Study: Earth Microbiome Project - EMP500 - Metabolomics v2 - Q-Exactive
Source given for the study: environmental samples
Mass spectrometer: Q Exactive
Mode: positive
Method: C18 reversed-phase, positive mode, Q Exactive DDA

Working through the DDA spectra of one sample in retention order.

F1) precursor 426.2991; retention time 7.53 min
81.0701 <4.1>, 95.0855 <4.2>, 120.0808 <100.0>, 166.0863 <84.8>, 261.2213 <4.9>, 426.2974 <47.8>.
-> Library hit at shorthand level: FA 18:3 amide of phenylalanine | C27H39NO3 | [M+H]+. Compound class: N-acyl amide.
Annotated peaks: 426.2974 = C27H40NO3+ (precursor) | 261.2213 = C18H29O+ | 166.0863 = C9H12NO2+ | 120.0808 = C8H10N+ | 95.0855 = C7H11+ | 81.0701 = C6H9+

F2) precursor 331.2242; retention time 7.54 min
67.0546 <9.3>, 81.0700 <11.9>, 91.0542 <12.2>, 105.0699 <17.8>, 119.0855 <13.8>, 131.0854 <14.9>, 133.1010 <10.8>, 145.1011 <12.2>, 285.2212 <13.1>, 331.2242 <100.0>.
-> The ion is C19H32NaO3+. Another ion of the same compound would help confirm this. Confidence 0.92.
Annotated peaks: 331.2242 = C19H32NaO3+ (precursor) | 145.1011 = C11H13+ | 133.1010 = C10H13+ | 131.0854 = C10H11+ | 119.0855 = C9H11+ | 105.0699 = C8H9+ | 91.0542 = C7H7+ | 81.0700 = C6H9+ | 67.0546 = C5H7+

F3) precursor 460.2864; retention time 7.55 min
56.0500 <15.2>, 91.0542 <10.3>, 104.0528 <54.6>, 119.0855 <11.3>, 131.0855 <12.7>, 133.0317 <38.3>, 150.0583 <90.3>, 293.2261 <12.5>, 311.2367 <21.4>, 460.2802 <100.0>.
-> Lipid FA 22:6 amide of methionine (C27H41NO3S, [M+H]+), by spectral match. The chain is known only by its carbons and double bonds. (N-acyl amide).
Annotated peaks: 311.2367 = C22H31O+ | 150.0583 = C5H12NO2S+ | 133.0317 = C5H9O2S+ | 131.0855 = C10H11+ | 119.0855 = C9H11+ | 104.0528 = C4H10NS+ | 91.0542 = C7H7+

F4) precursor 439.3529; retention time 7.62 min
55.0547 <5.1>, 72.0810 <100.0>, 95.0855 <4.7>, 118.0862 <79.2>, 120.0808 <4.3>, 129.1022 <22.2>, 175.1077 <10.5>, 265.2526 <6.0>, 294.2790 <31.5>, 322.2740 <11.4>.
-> Likely formula C25H46N2O4 ([M+H]+, ion C25H47N2O4+). Likely class: Carboxylic acids and derivatives. Confidence 0.97.
Annotated peaks: 322.2740 = C20H36NO2+ | 294.2790 = C19H36NO+ | 265.2526 = C18H33O+ | 175.1077 = C7H15N2O3+ | 129.1022 = C6H13N2O+ | 120.0808 = C8H10N+ | 118.0862 = C5H12NO2+ | 95.0855 = C7H11+ | 72.0810 = C4H10N+ | 55.0547 = C4H7+

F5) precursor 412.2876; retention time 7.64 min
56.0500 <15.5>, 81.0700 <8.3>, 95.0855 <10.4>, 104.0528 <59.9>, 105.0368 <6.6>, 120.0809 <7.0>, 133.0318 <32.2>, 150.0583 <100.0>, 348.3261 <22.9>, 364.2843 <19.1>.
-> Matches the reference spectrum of FA 18:2 amide of methionine: C23H41NO3S, ion [M+H]+. Compound class: N-acyl amide.
Annotated peaks: 364.2843 = C22H38NO3+ | 150.0583 = C5H12NO2S+ | 133.0318 = C5H9O2S+ | 104.0528 = C4H10NS+ | 95.0855 = C7H11+ | 81.0700 = C6H9+ | 56.0500 = C3H6N+

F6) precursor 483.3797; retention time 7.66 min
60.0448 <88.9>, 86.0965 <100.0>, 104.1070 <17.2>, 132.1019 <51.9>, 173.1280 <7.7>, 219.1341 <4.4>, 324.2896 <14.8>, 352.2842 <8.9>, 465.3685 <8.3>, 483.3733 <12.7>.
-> Likely formula C27H50N2O5 ([M+H]+, ion C27H51N2O5+). Likely class: Carboxylic acids and derivatives. Confidence 0.99.
Structure candidates for C27H50N2O5 [M+H]+, most likely first: CCCCCCCCC=CCCCCCCCC(=O)NC(CC(C)C)C(=O)NC(CO)C(=O)O (in silico): 0.08 | CCCCCCCCC=CCCCCCCCC(=O)NC(C(=O)NC(CO)C(=O)O)C(C)CC (in silico): 0.04 | something else: 0.88
Annotated peaks: 465.3685 = C27H49N2O4+ | 352.2842 = C21H38NO3+ | 324.2896 = C20H38NO2+ | 219.1341 = C9H19N2O4+ | 173.1280 = C8H17N2O2+ | 132.1019 = C6H14NO2+ | 104.1070 = C5H14NO+ | 86.0965 = C5H12N+ | 60.0448 = C2H6NO+

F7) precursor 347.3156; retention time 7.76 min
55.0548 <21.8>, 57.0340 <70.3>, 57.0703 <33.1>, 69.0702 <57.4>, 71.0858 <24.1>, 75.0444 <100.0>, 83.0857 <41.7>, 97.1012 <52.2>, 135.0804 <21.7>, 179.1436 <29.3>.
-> Likely formula C20H42O4 ([M+H]+, ion C20H43O4+). Confidence 0.95.
Structure candidates for C20H42O4 [M+H]+, most likely first: 3-(2-hydroxyheptadecoxy)propane-1,2-diol, CCCCCCCCCCCCCCCC(O)COCC(O)CO: 0.05 | 1-O-(2R-methoxy-hexadecyl)-glycerol, CCCCCCCCCCCCCCC(COCC(O)CO)OC: 0.05 | something else: 0.90
Annotated peaks: 179.1436 = C12H19O+ | 97.1012 = C7H13+ | 83.0857 = C6H11+ | 75.0444 = C3H7O2+ | 71.0858 = C5H11+ | 69.0702 = C5H9+ | 57.0703 = C4H9+ | 57.0340 = C3H5O+ | 55.0548 = C4H7+

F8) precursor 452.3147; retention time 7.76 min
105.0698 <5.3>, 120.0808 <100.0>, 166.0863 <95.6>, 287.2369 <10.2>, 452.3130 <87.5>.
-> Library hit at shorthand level: FA 20:4 amide of phenylalanine | C29H41NO3 | [M+H]+. (N-acyl amide).
Annotated peaks: 452.3130 = C29H42NO3+ (precursor) | 287.2369 = C20H31O+ | 166.0863 = C9H12NO2+ | 120.0808 = C8H10N+ | 105.0698 = C8H9+
